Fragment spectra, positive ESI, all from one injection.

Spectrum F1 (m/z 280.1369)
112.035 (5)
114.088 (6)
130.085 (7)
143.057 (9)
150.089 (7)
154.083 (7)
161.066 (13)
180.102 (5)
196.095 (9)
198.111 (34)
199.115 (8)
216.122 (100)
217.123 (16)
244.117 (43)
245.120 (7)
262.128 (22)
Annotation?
Likely formula C11H21NO7 ([M+H]+, ion C11H22NO7+). tR 22 s.
Structure candidates for C11H21NO7 [M+H]+, most likely first: CC(C)C(NCC(=O)C(O)C(O)C(O)CO)C(=O)O: 0.22; N-(1-Deoxy-1-fructosyl)valine, CC(C)C(NCC1(O)OC(CO)C(O)C1O)C(=O)O: 0.20; N-(1-deoxy-fructopyranos-1-yl)-valine betaine, CC(C)C(NCC1(O)OCC(O)C(O)C1O)C(=O)O: 0.19; CC(C)C(NC(C=O)C(O)C(O)C(O)CO)C(=O)O: 0.08; other: 0.31
Assigned peaks: 130.085 C6H12NO2+; 150.089 C9H12NO+; 180.102 C10H14NO2+; 196.095 C10H14NO3+; 198.111 C10H16NO3+; 216.122 C10H18NO4+; 244.117 C11H18NO5+; 262.128 C11H20NO6+

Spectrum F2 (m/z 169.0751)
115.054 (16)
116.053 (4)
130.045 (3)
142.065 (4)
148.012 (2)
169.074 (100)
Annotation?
Likely formula C11H8N2 ([M+H]+, ion C11H9N2+). tR 200 s.
Structure candidates for C11H8N2 [M+H]+, most likely first: Norharman, c1ccc2c(c1)[nH]c1cnccc12: 0.30; Carboline, c1ccc2c(c1)[nH]c1ncccc12: 0.09; other: 0.61
Assigned peaks: 115.054 C9H7+; 142.065 C10H8N+; 169.074 C11H9N2+ (precursor)

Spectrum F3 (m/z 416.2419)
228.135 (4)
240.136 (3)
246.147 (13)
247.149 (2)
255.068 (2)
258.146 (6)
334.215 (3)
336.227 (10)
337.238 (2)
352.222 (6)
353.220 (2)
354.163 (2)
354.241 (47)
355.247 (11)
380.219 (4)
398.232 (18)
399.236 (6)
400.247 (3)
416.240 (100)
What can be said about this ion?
Tentative composition C24H34NO5+. tR 215 s.
Assigned peaks: 228.135 C15H18NO+; 240.136 C16H18NO+; 246.147 C15H20NO2+; 258.146 C16H20NO2+; 334.215 C23H28NO+; 354.241 C23H32NO2+; 380.219 C24H30NO3+; 398.232 C24H32NO4+; 416.240 C24H34NO5+ (precursor)

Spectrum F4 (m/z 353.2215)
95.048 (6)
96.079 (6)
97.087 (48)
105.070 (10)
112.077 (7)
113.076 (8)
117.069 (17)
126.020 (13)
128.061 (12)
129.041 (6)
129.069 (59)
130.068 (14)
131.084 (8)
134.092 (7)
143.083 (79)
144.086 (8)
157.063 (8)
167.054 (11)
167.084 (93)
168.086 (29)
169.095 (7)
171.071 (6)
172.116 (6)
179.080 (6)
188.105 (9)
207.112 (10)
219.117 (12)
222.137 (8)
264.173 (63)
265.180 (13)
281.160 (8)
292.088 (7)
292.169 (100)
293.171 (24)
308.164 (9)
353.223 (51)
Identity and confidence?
The ion is C22H29N2O2+. tR 223 s.
Assigned peaks: 95.048 C6H7O+; 96.079 C6H10N+; 105.070 C8H9+; 117.069 C9H9+; 129.069 C10H9+; 131.084 C10H11+; 157.063 C11H9O+; 167.084 C13H11+; 169.095 C8H13N2O2+; 179.080 C9H11N2O2+; 188.105 C12H14NO+; 207.112 C11H15N2O2+; 219.117 C17H15+; 264.173 C19H22N+; 292.169 C20H22NO+; 308.164 C20H22NO2+; 353.223 C22H29N2O2+ (precursor)

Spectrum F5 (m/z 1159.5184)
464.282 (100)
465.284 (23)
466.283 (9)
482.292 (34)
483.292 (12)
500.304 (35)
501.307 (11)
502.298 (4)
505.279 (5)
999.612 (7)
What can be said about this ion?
C26H45NO9S2, [2M+H]+, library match (level 2). SMILES CC(CCC(=O)NCCS(=O)(=O)O)C1CCC2C3CCC4CC(OS(=O)(=O)O)CCC4(C)C3CC(O)C12C. tR 232 s.

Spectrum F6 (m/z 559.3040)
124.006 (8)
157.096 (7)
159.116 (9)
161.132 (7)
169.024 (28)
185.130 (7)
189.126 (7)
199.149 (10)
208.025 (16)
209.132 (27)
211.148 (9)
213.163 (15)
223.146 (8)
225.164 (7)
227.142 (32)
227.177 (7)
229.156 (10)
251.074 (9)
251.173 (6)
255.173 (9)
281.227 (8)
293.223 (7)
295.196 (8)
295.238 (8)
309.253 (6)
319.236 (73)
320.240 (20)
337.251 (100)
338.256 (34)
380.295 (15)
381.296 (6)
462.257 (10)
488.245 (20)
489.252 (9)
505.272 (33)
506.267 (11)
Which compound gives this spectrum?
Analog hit: a known compound | CC(CCC(=O)NC(CS(=O)(=O)O)C(=O)O)C1CCC2C3C(O)CC4CC(O)CCC4(C)C3CC(O)C12C | [M+H]+ | delta -0.9840 | +HN -O. Ion C27H47N2O8S+, neutral C27H46N2O8S. The link is tentative. tR 234 s.
Assigned peaks: 124.006 C2H6NO3S+; 157.096 C7H13N2O2+; 159.116 C12H15+; 161.132 C12H17+; 169.024 C6H5N2O4+; 185.130 C14H17+; 199.149 C12H23S+; 211.148 C16H19+; 213.163 C16H21+; 227.142 C16H19O+; 227.177 C17H23+; 255.173 C18H23O+; 319.236 C19H31N2O2+; 505.272 C27H41N2O5S+

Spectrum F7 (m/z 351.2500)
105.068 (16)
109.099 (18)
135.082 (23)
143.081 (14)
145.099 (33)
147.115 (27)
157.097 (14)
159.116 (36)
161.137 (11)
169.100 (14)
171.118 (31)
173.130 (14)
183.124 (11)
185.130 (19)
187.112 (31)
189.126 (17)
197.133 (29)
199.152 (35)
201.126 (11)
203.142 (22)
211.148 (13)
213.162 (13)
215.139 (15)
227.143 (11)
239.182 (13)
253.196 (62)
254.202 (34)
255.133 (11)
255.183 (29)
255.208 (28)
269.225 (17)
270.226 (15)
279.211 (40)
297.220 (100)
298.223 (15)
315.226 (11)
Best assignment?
Likely formula C21H34O4 ([M+H]+, ion C21H35O4+). Likely class: Steroids and steroid derivatives. tR 256 s.
Assigned peaks: 145.099 C11H13+; 147.115 C11H15+; 159.116 C12H15+; 169.100 C13H13+; 173.130 C13H17+; 185.130 C14H17+; 187.112 C13H15O+; 189.126 C13H17O+; 203.142 C14H19O+; 253.196 C19H25+; 255.208 C19H27+; 269.225 C20H29+; 279.211 C21H27+; 297.220 C21H29O+

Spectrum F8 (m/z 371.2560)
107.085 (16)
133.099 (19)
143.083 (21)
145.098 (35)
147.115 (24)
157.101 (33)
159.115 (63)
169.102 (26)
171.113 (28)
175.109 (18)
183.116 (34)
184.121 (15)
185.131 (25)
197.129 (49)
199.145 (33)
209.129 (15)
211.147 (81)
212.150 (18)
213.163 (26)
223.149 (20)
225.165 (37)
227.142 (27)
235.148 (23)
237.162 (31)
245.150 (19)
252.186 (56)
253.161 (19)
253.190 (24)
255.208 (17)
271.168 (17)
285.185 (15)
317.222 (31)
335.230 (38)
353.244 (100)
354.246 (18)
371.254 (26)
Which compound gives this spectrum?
The ion is C24H35O3+. tR 259 s.
Assigned peaks: 107.085 C8H11+; 147.115 C11H15+; 157.101 C12H13+; 159.115 C12H15+; 169.102 C13H13+; 175.109 C12H15O+; 183.116 C14H15+; 185.131 C14H17+; 209.129 C16H17+; 211.147 C16H19+; 213.163 C16H21+; 223.149 C17H19+; 227.142 C16H19O+; 237.162 C18H21+; 245.150 C16H21O2+; 255.208 C19H27+; 271.168 C18H23O2+; 285.185 C19H25O2+; 317.222 C24H29+; 353.244 C24H33O2+; 371.254 C24H35O3+ (precursor)

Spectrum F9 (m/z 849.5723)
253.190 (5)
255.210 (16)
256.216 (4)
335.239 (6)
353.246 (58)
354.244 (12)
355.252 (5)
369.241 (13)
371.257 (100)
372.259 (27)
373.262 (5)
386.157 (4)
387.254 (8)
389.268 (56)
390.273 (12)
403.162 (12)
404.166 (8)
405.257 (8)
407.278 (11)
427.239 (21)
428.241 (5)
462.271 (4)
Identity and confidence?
The ion is C48H81O12+. tR 260 s.
Assigned peaks: 255.210 C19H27+; 335.239 C17H35O6+; 353.246 C24H33O2+; 369.241 C24H33O3+; 371.257 C24H35O3+; 387.254 C24H35O4+; 389.268 C24H37O4+; 405.257 C31H33+; 407.278 C24H39O5+; 427.239 C33H31+

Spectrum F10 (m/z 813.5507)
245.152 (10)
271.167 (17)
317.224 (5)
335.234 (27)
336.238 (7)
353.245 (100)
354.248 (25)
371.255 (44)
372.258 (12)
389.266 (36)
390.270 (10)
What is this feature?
The ion is C48H77O10+. tR 280 s.
Assigned peaks: 245.152 C16H21O2+; 271.167 C18H23O2+; 317.224 C24H29+; 335.234 C24H31O+; 353.245 C24H33O2+; 371.255 C24H35O3+; 389.266 C24H37O4+

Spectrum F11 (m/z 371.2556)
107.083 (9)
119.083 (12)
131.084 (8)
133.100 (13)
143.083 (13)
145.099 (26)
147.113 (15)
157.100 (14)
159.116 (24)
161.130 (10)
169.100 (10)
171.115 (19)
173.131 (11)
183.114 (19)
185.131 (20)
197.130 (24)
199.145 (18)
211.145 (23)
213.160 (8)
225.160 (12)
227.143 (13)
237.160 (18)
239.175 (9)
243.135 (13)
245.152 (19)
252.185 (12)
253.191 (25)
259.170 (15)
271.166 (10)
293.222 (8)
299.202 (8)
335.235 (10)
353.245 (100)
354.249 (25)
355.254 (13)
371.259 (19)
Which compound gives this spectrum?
The ion is C24H35O3+. tR 289 s.
Assigned peaks: 131.084 C10H11+; 133.100 C10H13+; 145.099 C11H13+; 157.100 C12H13+; 159.116 C12H15+; 169.100 C13H13+; 171.115 C13H15+; 173.131 C13H17+; 183.114 C14H15+; 185.131 C14H17+; 197.130 C15H17+; 199.145 C15H19+; 227.143 C16H19O+; 237.160 C18H21+; 243.135 C16H19O2+; 245.152 C16H21O2+; 253.191 C19H25+; 271.166 C18H23O2+; 293.222 C22H29+; 299.202 C20H27O2+; 335.235 C24H31O+; 353.245 C24H33O2+; 371.259 C24H35O3+ (precursor)

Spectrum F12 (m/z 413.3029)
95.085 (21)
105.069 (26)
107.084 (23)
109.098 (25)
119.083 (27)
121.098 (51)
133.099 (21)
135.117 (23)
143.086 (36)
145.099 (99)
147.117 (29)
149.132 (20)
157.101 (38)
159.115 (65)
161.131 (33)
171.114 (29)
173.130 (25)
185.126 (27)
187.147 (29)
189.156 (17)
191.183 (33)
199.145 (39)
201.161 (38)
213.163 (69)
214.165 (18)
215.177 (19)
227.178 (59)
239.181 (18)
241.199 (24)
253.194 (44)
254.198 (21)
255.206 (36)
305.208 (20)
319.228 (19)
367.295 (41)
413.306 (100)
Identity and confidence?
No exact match. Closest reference: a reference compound, CC(CCC(O)C(C)C(=O)O)C1CCC2C3C(O)CC4CC(O)CCC4(C)C3CCC12C ([M+H-2H2O]+ 415.3207), shifted by -2.0157 (-H2). That gives C27H41O3+. Treat the relationship as a lead only. tR 314 s.
Assigned peaks: 95.085 C7H11+; 105.069 C8H9+; 107.084 C8H11+; 133.099 C10H13+; 135.117 C10H15+; 143.086 C11H11+; 145.099 C11H13+; 147.117 C11H15+; 149.132 C11H17+; 157.101 C12H13+; 159.115 C12H15+; 161.131 C12H17+; 187.147 C14H19+; 199.145 C15H19+; 201.161 C15H21+; 213.163 C16H21+; 215.177 C16H23+; 227.178 C17H23+; 253.194 C19H25+; 413.306 C27H41O3+ (precursor)

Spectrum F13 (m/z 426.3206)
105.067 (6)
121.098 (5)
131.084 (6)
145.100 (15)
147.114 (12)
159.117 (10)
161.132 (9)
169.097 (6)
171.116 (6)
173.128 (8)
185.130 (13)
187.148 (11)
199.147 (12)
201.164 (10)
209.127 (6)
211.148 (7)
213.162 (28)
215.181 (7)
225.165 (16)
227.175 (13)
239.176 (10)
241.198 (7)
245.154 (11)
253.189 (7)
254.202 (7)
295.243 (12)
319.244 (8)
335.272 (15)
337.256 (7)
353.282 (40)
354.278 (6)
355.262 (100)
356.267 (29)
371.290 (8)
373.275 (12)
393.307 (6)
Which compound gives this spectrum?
The ion is C24H44NO5+. tR 324 s.
Assigned peaks: 131.084 C10H11+; 145.100 C11H13+; 159.117 C12H15+; 161.132 C12H17+; 171.116 C13H15+; 185.130 C14H17+; 187.148 C14H19+; 199.147 C15H19+; 201.164 C15H21+; 211.148 C16H19+; 213.162 C16H21+; 295.243 C22H31+; 319.244 C17H35O5+; 354.278 C24H36NO+; 355.262 C24H35O2+; 373.275 C24H37O3+

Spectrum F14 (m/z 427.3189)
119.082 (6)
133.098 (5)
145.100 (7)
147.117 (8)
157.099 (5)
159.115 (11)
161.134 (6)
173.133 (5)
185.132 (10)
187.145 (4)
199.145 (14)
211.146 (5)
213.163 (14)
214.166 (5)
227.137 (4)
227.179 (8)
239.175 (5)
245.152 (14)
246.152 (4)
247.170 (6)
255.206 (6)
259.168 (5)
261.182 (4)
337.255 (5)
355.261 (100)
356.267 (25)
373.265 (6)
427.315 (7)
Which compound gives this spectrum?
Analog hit: cholic acid | CC(CCC(=O)O)C1CCC2C3C(O)CC4CC(O)CCC4(C)C3CC(O)C12C | [M+H-2H2O]+ | delta +54.0470 | +C4H6. Ion formula C28H43O3+. The link is tentative. tR 330 s.
Assigned peaks: 145.100 C11H13+; 147.117 C11H15+; 157.099 C12H13+; 159.115 C12H15+; 173.133 C13H17+; 185.132 C14H17+; 199.145 C15H19+; 211.146 C16H19+; 213.163 C16H21+; 227.179 C17H23+; 245.152 C16H21O2+; 247.170 C16H23O2+; 259.168 C17H23O2+; 261.182 C17H25O2+; 355.261 C24H35O2+; 427.315 C28H43O3+ (precursor)

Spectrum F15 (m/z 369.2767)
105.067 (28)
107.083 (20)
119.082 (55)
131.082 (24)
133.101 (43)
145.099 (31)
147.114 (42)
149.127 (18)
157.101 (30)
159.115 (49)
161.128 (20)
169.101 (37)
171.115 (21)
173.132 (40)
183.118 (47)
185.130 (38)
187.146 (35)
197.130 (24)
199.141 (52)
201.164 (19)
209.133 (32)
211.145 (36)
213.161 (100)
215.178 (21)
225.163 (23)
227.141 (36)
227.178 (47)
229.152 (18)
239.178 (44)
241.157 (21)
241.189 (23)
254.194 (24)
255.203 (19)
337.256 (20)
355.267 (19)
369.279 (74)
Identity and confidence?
The ion is C25H37O2+. Likely class: Steroids and steroid derivatives. tR 338 s.
Assigned peaks: 133.101 C10H13+; 145.099 C11H13+; 157.101 C12H13+; 159.115 C12H15+; 169.101 C13H13+; 171.115 C13H15+; 173.132 C13H17+; 185.130 C14H17+; 187.146 C14H19+; 197.130 C15H17+; 201.164 C15H21+; 209.133 C16H17+; 211.145 C16H19+; 213.161 C16H21+; 215.178 C16H23+; 225.163 C17H21+; 227.141 C16H19O+; 227.178 C17H23+; 239.178 C18H23+; 241.157 C17H21O+; 369.279 C25H37O2+ (precursor)

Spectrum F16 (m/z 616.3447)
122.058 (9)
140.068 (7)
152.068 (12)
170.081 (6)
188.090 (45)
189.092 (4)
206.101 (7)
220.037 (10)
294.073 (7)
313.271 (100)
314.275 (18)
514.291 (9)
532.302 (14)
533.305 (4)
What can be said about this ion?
Likely formula C27H54NO12P ([M+H]+, ion C27H55NO12P+). tR 342 s.
Structure candidates for C27H54NO12P [M+H]+, most likely first: CCCCCCCCCCCCCCCC(=O)OCC(O)COP(=O)(O)OCCNCC1(O)OCC(O)C(O)C1O: 0.41; CCCCCCCCCCCCCCCC(=O)OC(CO)COP(=O)(O)OCCNCC1(O)OCC(O)C(O)C1O: 0.13; other: 0.46
Assigned peaks: 122.058 C7H8NO+; 140.068 C7H10NO2+; 152.068 C8H10NO2+; 170.081 C8H12NO3+; 188.090 C8H14NO4+; 206.101 C8H16NO5+; 313.271 C19H37O3+; 514.291 C26H45NO7P+; 532.302 C26H47NO8P+

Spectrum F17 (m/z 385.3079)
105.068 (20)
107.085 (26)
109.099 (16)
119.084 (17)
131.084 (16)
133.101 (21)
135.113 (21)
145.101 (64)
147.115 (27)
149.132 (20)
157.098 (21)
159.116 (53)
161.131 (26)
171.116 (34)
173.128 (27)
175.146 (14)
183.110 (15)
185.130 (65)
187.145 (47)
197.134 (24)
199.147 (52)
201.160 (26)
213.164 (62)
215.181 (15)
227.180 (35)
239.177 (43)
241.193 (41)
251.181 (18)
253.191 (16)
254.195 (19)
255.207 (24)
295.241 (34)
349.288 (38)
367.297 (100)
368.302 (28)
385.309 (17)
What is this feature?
Likely formula C26H44O4 ([M+H-2H2O]+, ion C26H41O2+). tR 348 s.
Structure candidates for C26H44O4 [M+H-2H2O]+, most likely first: CCC(=O)CCC(C)C1CCC2C3C(O)CC4CC(O)CCC4(C)C3CC(O)C12C: 0.46; CC(=O)CCC(C)C1CCC2C3C(O)CC4(C)CC(O)CCC4(C)C3CC(O)C12C: 0.05; other: 0.49
Assigned peaks: 107.085 C8H11+; 119.084 C9H11+; 131.084 C10H11+; 133.101 C10H13+; 145.101 C11H13+; 147.115 C11H15+; 149.132 C11H17+; 159.116 C12H15+; 161.131 C12H17+; 171.116 C13H15+; 175.146 C13H19+; 185.130 C14H17+; 199.147 C15H19+; 213.164 C16H21+; 227.180 C17H23+; 239.177 C18H23+; 241.193 C18H25+; 253.191 C19H25+; 255.207 C19H27+; 295.241 C22H31+; 349.288 C26H37+; 367.297 C26H39O+; 385.309 C26H41O2+ (precursor)

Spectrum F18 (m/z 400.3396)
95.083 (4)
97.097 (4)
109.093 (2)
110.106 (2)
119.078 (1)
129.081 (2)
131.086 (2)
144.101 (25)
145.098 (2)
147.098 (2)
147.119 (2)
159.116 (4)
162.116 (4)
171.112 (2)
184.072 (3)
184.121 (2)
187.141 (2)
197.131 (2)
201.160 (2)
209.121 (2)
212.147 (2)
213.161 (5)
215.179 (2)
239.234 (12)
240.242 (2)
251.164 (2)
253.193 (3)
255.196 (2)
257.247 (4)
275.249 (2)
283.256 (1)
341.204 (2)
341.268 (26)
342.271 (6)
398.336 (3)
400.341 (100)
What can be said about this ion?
The ion is C23H46NO4+. tR 355 s.
Assigned peaks: 131.086 C10H11+; 144.101 C7H14NO2+; 159.116 C12H15+; 197.131 C15H17+; 213.161 C16H21+; 215.179 C16H23+; 239.234 C16H31O+; 255.196 C15H27O3+; 257.247 C16H33O2+; 341.268 C20H37O4+

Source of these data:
Source given for the study: animalia
MS platform: maXis
Preparation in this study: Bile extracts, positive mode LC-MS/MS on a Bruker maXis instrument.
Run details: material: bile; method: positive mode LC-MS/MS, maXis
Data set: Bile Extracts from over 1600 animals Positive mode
